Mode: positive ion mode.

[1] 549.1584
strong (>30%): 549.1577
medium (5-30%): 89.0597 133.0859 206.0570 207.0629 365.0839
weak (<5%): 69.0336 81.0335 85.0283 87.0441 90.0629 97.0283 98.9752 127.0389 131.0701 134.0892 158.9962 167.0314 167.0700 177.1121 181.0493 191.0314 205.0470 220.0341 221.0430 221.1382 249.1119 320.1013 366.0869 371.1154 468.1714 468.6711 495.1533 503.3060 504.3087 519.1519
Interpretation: C24H30NaO13+; most likely C24H30O13 as [M+Na]+. No structure assigned. Class: Tannins. Retention time: 185 s.
Structure candidates for C24H30O13 [M+Na]+, most likely first: COc1cc(C(=O)OCC2OC(Oc3c(OC)cc(CO)cc3OC)C(O)C(O)C2O)cc(OC)c1O (in silico): 0.18 | something else: 0.82
Peak assignments: 69.0336 C4H5O+ | 85.0283 C4H5O2+ | 87.0441 C4H7O2+ | 89.0597 C4H9O2+ | 97.0283 C5H5O2+ | 127.0389 C6H7O3+ | 133.0859 C6H13O3+ | 167.0700 C9H11O3+ | 177.1121 C8H17O4+ | 181.0493 C9H9O4+ | 191.0314 C8H8NaO4+ | 205.0470 C9H10NaO4+ | 206.0570 C11H10O4+• | 207.0629 C9H12NaO4+ | 221.1382 C10H21O5+ | 249.1119 C14H17O4+ | 320.1013 C18H17NaO4+• | 365.0839 C15H18NaO9+ | 549.1577 C24H30NaO13+ precursor

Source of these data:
Source given for the study: built environment
Mass spectrometer: Q Exactive
Extract: 50% ethanol
Method: C18 positive ESI Q Exactive Plus
Material: metal surface swab
Surface location: fridge handle
Setting: office building
Data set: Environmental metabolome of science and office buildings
